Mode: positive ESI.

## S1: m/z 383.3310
81.070  59 = C6H9+ / 93.070  36 = C7H9+ / 95.085  39 = C7H11+ / 105.070  32 = C8H9+ / 107.086  32 = C8H11+ / 109.101  28 = C8H13+ / 119.086  20 = C9H11+ / 121.101  25 = C9H13+ / 131.085  19 = C10H11+ / 133.101  24 = C10H13+ / 135.117  19 = C10H15+ / 145.101  30 = C11H13+ / 147.117  29 = C11H15+ / 159.117  53 = C12H15+ / 161.133  26 = C12H17+ / 173.132  22 = C13H17+ / 185.133  20 = C14H17+ / 187.148  17 = C14H19+ / 213.164  35 = C16H21+ / 253.195  19 = C19H25+ / 255.211  71 = C19H27+ / 383.331  100 = C27H43O+ precursor
Ion formula C27H43O+; adduct and structure open. Likely class: Steroids and steroid derivatives. Confidence 1.00. Elutes at 8.9 min.

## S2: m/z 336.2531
72.045  1 = C3H6NO+ / 79.054  1 = C6H7+ / 81.070  4 = C6H9+ / 85.052  1 / 93.070  2 = C7H9+ / 95.086  3 = C7H11+ / 96.081  1 = C6H10N+ / 98.060  15 = C5H8NO+ / 99.068  4 / 107.085  2 = C8H11+ / 109.101  3 = C8H13+ / 112.039  1 = C5H6NO2+ / 112.076  2 = C6H10NO+ / 124.076  15 = C7H10NO+ / 125.084  3 / 138.091  4 = C8H12NO+ / 210.149  2 = C12H20NO2+ / 226.144  1 = C12H20NO3+ / 227.152  12 / 266.174  2 = C15H24NO3+ / 318.243  12 = C20H32NO2+ / 336.253  100 = C20H34NO3+ precursor
Ion formula C20H34NO3+; adduct and structure open. Confidence 1.00. Elutes at 8.9 min.

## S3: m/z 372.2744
72.045  3 / 81.070  4 / 83.086  7 = C6H11+ / 91.054  3 / 93.070  13 = C7H9+ / 95.085  2 / 109.101  6 = C8H13+ / 110.096  9 = C7H12N+ / 111.080  23 = C7H11O+ / 124.112  11 = C8H14N+ / 128.107  100 = C7H14NO+ / 152.107  9 = C9H14NO+ / 172.133  3 / 173.117  4 = C9H17O3+ / 210.149  6 = C12H20NO2+ / 280.226  4 / 290.211  3 / 291.195  15 = C18H27O3+ / 308.221  10 = C18H30NO3+ / 326.232  5 = C18H32NO4+ / 354.264  7 = C20H36NO4+ / 372.275  6 = C20H38NO5+ precursor
Ion C20H38NO5+, likely [M+H]+ of C20H37NO5; structure open. Confidence 0.84. Elutes at 8.8 min.

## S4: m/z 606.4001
70.065  6 = C4H8N+ / 73.029  2 = C3H5O2+ / 81.070  2 = C6H9+ / 85.028  4 = C4H5O2+ / 97.028  2 = C5H5O2+ / 101.023  5 = C4H5O3+ / 105.070  4 = C8H9+ / 107.086  3 = C8H11+ / 114.091  4 = C6H12NO+ / 119.086  2 = C9H11+ / 124.112  4 = C8H14N+ / 126.128  4 = C8H16N+ / 127.039  3 = C6H7O3+ / 133.101  3 = C10H13+ / 145.101  3 = C11H13+ / 147.117  7 = C11H15+ / 159.117  5 = C12H15+ / 161.133  18 = C12H17+ / 173.133  3 = C13H17+ / 255.211  11 = C19H27+ / 588.390  9 = C34H54NO7+ / 606.400  100 = C34H56NO8+ precursor
Ion C34H56NO8+, likely [M+H]+ of C34H55NO8; structure open. Likely class: Steroids and steroid derivatives. Confidence 0.93. Elutes at 8.7 min.

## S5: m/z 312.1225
89.039  3 / 117.033  12 = C8H5O+ / 145.028  56 = C9H5O2+ / 145.065  2 / 149.060  4 = C9H9O2+ / 177.055  100 = C10H9O3+ / 312.123  3 = C18H18NO4+ precursor
Ion formula C18H18NO4+; adduct and structure open. Confidence 1.00. Elutes at 8.8 min.

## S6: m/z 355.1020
89.039  3 = C7H5+ / 117.034  4 = C8H5O+ / 135.044  11 = C8H7O2+ / 145.028  11 = C9H5O2+ / 163.039  100 = C9H7O3+
Neutral formula C16H18O9 ([M+H]+); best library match Chlorogenic Acid, SMILES C(=O)(O)C1(O)CC(O)C(O)C(OC(=O)C=Cc2ccc(O)c(O)c2)C1. Alternative with the same formula: Cryptochlorogenic acid (O=C(C=Cc1ccc(O)c(O)c1)OC1C(O)CC(O)(C(=O)O)CC1O). (Organic oxygen compounds / Organooxygen compounds). Elutes at 8.7 min.

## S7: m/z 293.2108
79.054  15 = C6H7+ / 81.034  20 = C5H5O+ / 81.070  20 = C6H9+ / 85.065  11 = C5H9O+ / 91.054  15 = C7H7+ / 93.070  19 = C7H9+ / 95.049  19 = C6H7O+ / 95.086  16 = C7H11+ / 105.070  12 = C8H9+ / 107.086  13 = C8H11+ / 119.049  10 = C8H7O+ / 119.086  11 = C9H11+ / 121.101  10 = C9H13+ / 133.101  11 = C10H13+ / 136.062  26 / 137.067  12 / 147.044  79 = C9H7O2+ / 151.112  100 = C10H15O+ / 159.117  8 = C12H15+ / 177.128  12 = C12H17O+ / 275.199  19 / 293.211  50 = C18H29O3+ precursor
Ion formula C18H29O3+; adduct and structure open. Confidence 1.00. Elutes at 8.8 min.

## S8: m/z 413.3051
81.070  44 = C6H9+ / 93.070  16 = C7H9+ / 95.086  23 = C7H11+ / 99.080  17 = C6H11O+ / 105.070  18 = C8H9+ / 107.086  19 = C8H11+ / 119.086  15 = C9H11+ / 121.101  18 = C9H13+ / 131.086  16 = C10H11+ / 133.101  18 = C10H13+ / 139.112  32 = C9H15O+ / 145.101  22 = C11H13+ / 147.117  17 = C11H15+ / 157.101  29 = C12H13+ / 159.117  24 = C12H15+ / 161.133  20 = C12H17+ / 211.148  17 = C16H19+ / 213.164  35 = C16H21+ / 255.211  57 = C19H27+ / 271.169  17 = C18H23O2+ / 395.294  27 = C27H39O2+ / 413.305  100 = C27H41O3+ precursor
Ion formula C27H41O3+; adduct and structure open. Likely class: Steroids and steroid derivatives. Confidence 0.99. Elutes at 8.8 min.

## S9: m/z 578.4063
70.065  5 = C4H8N+ / 81.070  2 = C6H9+ / 85.029  4 = C4H5O2+ / 91.039  4 = C3H7O3+ / 97.028  4 = C5H5O2+ / 105.070  4 = C8H9+ / 107.085  3 = C8H11+ / 114.091  3 = C6H12NO+ / 119.086  2 = C9H11+ / 124.112  3 = C8H14N+ / 126.128  4 = C8H16N+ / 133.101  2 = C10H13+ / 145.101  3 = C11H13+ / 147.117  7 = C11H15+ / 159.117  4 = C12H15+ / 161.133  17 = C12H17+ / 173.133  3 = C13H17+ / 255.211  12 = C19H27+ / 273.221  3 = C19H29O+ / 274.225  2 / 560.395  9 = C33H54NO6+ / 578.405  100 = C33H56NO7+ precursor
Ion C33H56NO7+, likely [M+H]+ of C33H55NO7; structure open. Likely class: Steroids and steroid derivatives. Confidence 0.99. Elutes at 8.9 min.
Structure candidates for C33H55NO7 [M+H]+, most likely first: CC1CCC2(NC1)OC1CC3C4CCC5CC(OC6OC(CO)C(O)C(O)C6O)CCC5(C)C4CCC3(C)C1C2C 0.46 | something else 0.54

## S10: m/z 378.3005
91.054  62 = C7H7+ / 119.086  16 = C9H11+ / 120.081  1 / 136.062  1 / 224.238  3 = C15H30N+ / 226.217  3 = C14H28NO+ / 258.206  2 / 274.180  3 / 286.237  18 = C16H32NO3+ / 318.279  2 / 320.186  5 / 378.301  100 = C23H40NO3+ precursor
Ion formula C23H40NO3+; adduct and structure open. Confidence 0.97. Elutes at 8.9 min.

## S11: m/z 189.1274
91.054  4 = C7H7+ / 105.070  10 = C8H9+ / 107.086  2 / 117.070  3 = C9H9+ / 119.086  14 = C9H11+ / 129.070  3 = C10H9+ / 131.086  5 = C10H11+ / 133.101  7 = C10H13+ / 141.070  4 = C11H9+ / 143.086  6 = C11H11+ / 145.101  16 = C11H13+ / 147.081  6 = C10H11O+ / 147.117  14 = C11H15+ / 155.085  2 / 156.094  43 = C12H12+• / 159.081  3 = C11H11O+ / 159.117  15 = C12H15+ / 161.132  2 / 165.021  4 / 171.117  74 = C13H15+ / 174.104  8 = C12H14O+• / 189.127  100 = C13H17O+ precursor
Ion formula C13H17O+; adduct and structure open. Confidence 1.00. Elutes at 8.9 min.

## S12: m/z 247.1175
85.065  100 = C5H9O+ / 97.028  35 = C5H5O2+ / 109.029  3 / 127.039  6 = C6H7O3+ / 145.050  2 / 181.086  20 = C10H13O3+
Ion formula C11H19O6+; adduct and structure open. Confidence 0.99. Elutes at 8.8 min.

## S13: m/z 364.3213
81.070  2 / 84.081  3 = C5H10N+ / 91.054  20 = C7H7+ / 93.070  3 / 95.085  2 / 117.070  13 = C9H9+ / 119.086  71 = C9H11+ / 135.080  22 = C9H11O+ / 226.217  3 / 228.232  10 = C14H30NO+ / 230.248  2 / 244.227  5 = C14H30NO2+ / 272.258  3 = C16H34NO2+ / 328.190  2 / 346.202  9 / 364.321  100 = C23H42NO2+ precursor
Ion formula C23H42NO2+; adduct and structure open. Likely class: Benzene and substituted derivatives. Confidence 1.00. Elutes at 8.9 min.

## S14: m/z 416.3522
70.065  4 = C4H8N+ / 86.060  4 / 95.086  2 = C7H11+ / 105.070  3 = C8H9+ / 107.086  3 = C8H11+ / 119.086  2 = C9H11+ / 124.112  3 = C8H14N+ / 126.128  4 = C8H16N+ / 133.101  2 = C10H13+ / 145.101  2 = C11H13+ / 147.117  4 = C11H15+ / 154.123  4 / 159.117  4 = C12H15+ / 161.133  20 = C12H17+ / 172.133  8 / 173.133  2 = C13H17+ / 198.149  8 / 216.160  8 / 255.211  9 = C19H27+ / 273.221  8 = C19H29O+ / 398.343  12 = C27H44NO+ / 416.353  100 = C27H46NO2+ precursor
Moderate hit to Tomatidine, CC1CCC2(NC1)OC1CC3C4CCC5CC(O)CCC5(C)C4CCC3(C)C1C2C; C27H45NO2 as [M+H]+. The formula is firmer than the structure. Belongs to Steroids and steroid derivatives. Elutes at 8.9 min.

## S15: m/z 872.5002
70.065  13 = C4H8N+ / 73.029  27 = C3H5O2+ / 81.070  9 = C6H9+ / 85.029  33 = C4H5O2+ / 97.028  25 = C5H5O2+ / 105.070  10 = C8H9+ / 107.085  9 = C8H11+ / 109.101  7 = C8H13+ / 114.091  10 = C6H12NO+ / 115.039  11 = C5H7O3+ / 119.086  7 = C9H11+ / 124.112  11 = C8H14N+ / 126.128  14 = C8H16N+ / 127.039  13 = C6H7O3+ / 133.101  7 = C10H13+ / 145.101  8 = C11H13+ / 147.117  12 = C11H15+ / 159.117  11 = C12H15+ / 161.133  27 = C12H17+ / 255.211  18 = C19H27+ / 854.486  7 = C44H72NO15+ / 872.501  100 = C44H74NO16+ precursor
Ion C44H74NO16+, likely [M+H]+ of C44H73NO16; structure open. Likely class: Steroids and steroid derivatives. Confidence 0.99. Elutes at 8.7 min.
Structure candidates for C44H73NO16 [M+H]+, most likely first: CC1CCC2(NC1)OC1CC3C4CCC5CC(OC6OC(CO)C(OC7OC(CO)C(O)C(OC8OCC(O)C(O)C8O)C7O)C(O)C6O)CCC5(C)C4CCC3(C)C1C2C 0.09 | CC1CCC2(NC1)OC1CC3C4CCC5CC(OC6OC(CO)C(OC7OC(CO)C(O)C(O)C7OC7OCC(O)C(O)C7O)C(O)C6O)CCC5(C)C4CCC3(C)C1C2C 0.05 | CC1CCC2(NC1)OC1CC3C4CCC5CC(OC6OC(CO)C(O)C(OC7OCC(O)C(O)C7O)C6OC6OC(CO)C(O)C(O)C6O)CCC5(C)C4CCC3(C)C1C2C (in silico) 0.03 | something else 0.83

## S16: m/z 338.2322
81.070  3 / 84.081  2 / 136.076  2 / 138.055  2 / 145.028  2 / 150.091  12 = C9H12NO+ / 151.099  12 = C9H13NO+• / 162.091  4 / 164.107  2 / 166.050  3 / 177.055  6 = C10H9O3+ / 274.180  18 = C17H24NO2+ / 292.190  100 = C17H26NO3+ / 338.233  6 = C19H32NO4+ precursor
Ion formula C19H32NO4+; adduct and structure open. Confidence 0.99. Elutes at 8.8 min.

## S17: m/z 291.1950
79.054  11 = C6H7+ / 81.034  22 = C5H5O+ / 81.070  11 = C6H9+ / 91.054  12 = C7H7+ / 93.070  15 = C7H9+ / 95.049  8 = C6H7O+ / 95.086  12 = C7H11+ / 97.065  9 = C6H9O+ / 105.070  12 = C8H9+ / 107.049  100 = C7H7O+ / 107.085  9 = C8H11+ / 109.065  8 = C7H9O+ / 117.070  7 = C9H9+ / 119.086  12 = C9H11+ / 131.086  12 = C10H11+ / 133.101  7 = C10H13+ / 135.081  13 = C9H11O+ / 145.101  8 = C11H13+ / 149.096  69 = C10H13O+ / 175.112  7 = C12H15O+ / 273.185  17 = C18H25O2+ / 291.195  57 = C18H27O3+ precursor
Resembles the [M+H-H2O]+ spectrum of FA 18:3;O (m/z 277.2162); the precursor differs by +O -H2. That gives C18H27O3+. Probably CH2 oxidized to a carbonyl; the site is not known. The scaffold is a hypothesis. Elutes at 8.9 min.

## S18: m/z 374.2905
71.049  5 = C4H7O+ / 95.086  21 = C7H11+ / 109.101  4 = C8H13+ / 112.112  4 = C7H14N+ / 113.096  4 = C7H13O+ / 130.123  100 = C7H16NO+ / 154.123  24 = C9H16NO+ / 173.118  4 / 210.149  4 / 282.242  4 = C17H32NO2+ / 292.227  3 / 293.211  12 = C18H29O3+ / 310.237  9 = C18H32NO3+ / 328.249  2 / 356.280  6 = C20H38NO4+ / 374.290  3 = C20H40NO5+ precursor
Ion C20H40NO5+, likely [M+H]+ of C20H39NO5; structure open. Confidence 0.91. Elutes at 8.9 min.

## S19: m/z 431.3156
81.070  11 = C6H9+ / 93.070  5 = C7H9+ / 95.086  6 = C7H11+ / 101.060  5 = C5H9O2+ / 105.070  9 = C8H9+ / 107.086  8 = C8H11+ / 119.085  6 = C9H11+ / 121.101  6 = C9H13+ / 131.086  5 = C10H11+ / 133.101  8 = C10H13+ / 135.117  6 = C10H15+ / 145.101  8 = C11H13+ / 147.117  14 = C11H15+ / 157.101  6 = C12H13+ / 159.117  12 = C12H15+ / 161.133  72 = C12H17+ / 173.133  6 = C13H17+ / 185.133  4 = C14H17+ / 213.164  10 = C16H21+ / 255.211  36 = C19H27+ / 273.221  100 = C19H29O+ / 431.316  20 = C27H43O4+ precursor
Ion C27H43O4+, likely [M+H]+ of C27H42O4; structure open. Likely class: Steroids and steroid derivatives. Confidence 0.94. Elutes at 8.8 min.

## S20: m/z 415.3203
81.070  10 = C6H9+ / 93.070  6 = C7H9+ / 95.086  8 = C7H11+ / 105.070  7 = C8H9+ / 107.086  9 = C8H11+ / 109.101  8 = C8H13+ / 119.086  7 = C9H11+ / 121.101  9 = C9H13+ / 125.096  7 = C8H13O+ / 133.101  7 = C10H13+ / 139.112  6 = C9H15O+ / 145.101  8 = C11H13+ / 147.117  6 = C11H15+ / 159.117  7 = C12H15+ / 161.133  5 = C12H17+ / 213.164  8 = C16H21+ / 215.180  38 = C16H23+ / 253.196  5 = C19H25+ / 271.205  7 = C19H27O+ / 317.247  5 = C21H33O2+ / 397.311  10 = C27H41O2+ / 415.321  100 = C27H43O3+ precursor
Ion formula C27H43O3+; adduct and structure open. Confidence 1.00. Elutes at 8.8 min.

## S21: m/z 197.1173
79.054  5 = C6H7+ / 81.070  12 = C6H9+ / 91.054  11 = C7H7+ / 93.070  19 = C7H9+ / 95.049  8 = C6H7O+ / 95.086  5 = C7H11+ / 99.044  5 = C5H7O2+ / 105.070  19 = C8H9+ / 107.086  62 = C8H11+ / 109.065  6 = C7H9O+ / 109.101  9 = C8H13+ / 119.086  8 = C9H11+ / 121.065  6 = C8H9O+ / 133.101  66 = C10H13+ / 135.117  56 = C10H15+ / 137.060  3 = C8H9O2+ / 137.096  9 = C9H13O+ / 141.055  3 / 151.112  7 = C10H15O+ / 161.096  38 = C11H13O+ / 179.107  100 = C11H15O2+ / 197.117  79 = C11H17O3+ precursor
C11H16O3, seen as [M+H]+. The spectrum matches Loliolide, CC1(C)CC(O)CC2(C)OC(=O)C=C12 (MSI level 2). Class: Benzofurans. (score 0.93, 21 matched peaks). Elutes at 8.9 min.

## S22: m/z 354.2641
79.054  6 = C6H7+ / 81.070  7 = C6H9+ / 91.054  4 = C7H7+ / 93.070  4 = C7H9+ / 95.085  6 = C7H11+ / 97.101  4 = C7H13+ / 98.060  8 = C5H8NO+ / 107.086  8 = C8H11+ / 116.071  6 = C5H10NO2+ / 116.107  16 = C6H14NO+ / 138.091  5 = C8H12NO+ / 140.143  6 = C9H18N+ / 198.149  7 = C11H20NO2+ / 208.133  6 = C12H18NO2+ / 214.144  5 = C11H20NO3+ / 216.160  4 = C11H22NO3+ / 226.144  6 = C12H20NO3+ / 227.152  9 / 244.154  5 = C12H22NO4+ / 266.175  9 = C15H24NO3+ / 336.253  19 = C20H34NO3+ / 354.264  100 = C20H36NO4+ precursor
Ion C20H36NO4+, likely [M+H]+ of C20H35NO4; structure open. Confidence 0.72. Elutes at 8.9 min.

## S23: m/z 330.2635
71.049  5 = C4H7O+ / 95.086  18 = C7H11+ / 112.112  3 / 113.096  4 / 114.128  7 = C7H16N+ / 121.101  2 / 128.143  6 = C8H18N+ / 130.123  100 = C7H16NO+ / 277.216  2 / 295.226  12 = C18H31O3+ / 312.252  4 / 330.264  7 = C18H36NO4+ precursor
Ion formula C18H36NO4+; adduct and structure open. Confidence 0.99. Elutes at 8.8 min.

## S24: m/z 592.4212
73.029  3 = C3H5O2+ / 81.070  3 = C6H9+ / 84.081  7 = C5H10N+ / 85.029  5 = C4H5O2+ / 91.039  2 = C3H7O3+ / 93.070  2 = C7H9+ / 95.086  2 = C7H11+ / 97.028  3 = C5H5O2+ / 105.070  3 = C8H9+ / 107.085  3 = C8H11+ / 119.085  2 = C9H11+ / 133.101  2 = C10H13+ / 138.128  3 = C9H16N+ / 140.143  5 = C9H18N+ / 145.101  3 = C11H13+ / 147.117  5 = C11H15+ / 159.117  3 = C12H15+ / 161.133  10 = C12H17+ / 173.133  2 = C13H17+ / 255.211  7 = C19H27+ / 574.411  10 = C34H56NO6+ / 592.421  100 = C34H58NO7+ precursor
Ion C34H58NO7+, likely [M+H]+ of C34H57NO7; structure open. Likely class: Steroids and steroid derivatives. Confidence 0.91. Elutes at 8.7 min.
Structure candidates for C34H57NO7 [M+H]+, most likely first: CC1CCC2(OC3CC4C5CCC6CC(OC7OC(CO)C(O)C(O)C7O)CCC6(C)C5CCC4(C)C3C2C)N(C)C1 (in silico) 0.17 | something else 0.83

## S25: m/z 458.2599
73.029  77 = C3H5O2+ / 85.029  80 = C4H5O2+ / 85.101  30 = C6H13+ / 86.060  22 / 87.044  23 = C4H7O2+ / 93.070  14 = C7H9+ / 97.028  80 = C5H5O2+ / 98.060  57 / 111.080  14 = C7H11O+ / 115.039  44 = C5H7O3+ / 127.039  38 = C6H7O3+ / 133.050  33 = C5H9O4+ / 145.050  45 = C6H9O4+ / 147.138  92 = C8H19O2+ / 196.133  30 = C11H18NO2+ / 214.144  100 = C11H20NO3+ / 241.071  9 = C11H13O6+ / 259.082  10 / 291.194  10 / 350.269  16 / 396.275  32 / 447.347  15
Ion formula C19H40NO11+; adduct and structure open. Confidence 0.98. Elutes at 8.9 min.

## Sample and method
Organism or sample type: Solanum lycopersicum
Instrument: Q Exactive
Sample metadata: material: Seedling; time: 24h; extract: methanol-water (1:1); method: Scherzo column, positive ESI, Q Exactive
Project: Tomato Endophyte Positive Mode
Tags: Tomato, Endophyte
MassIVE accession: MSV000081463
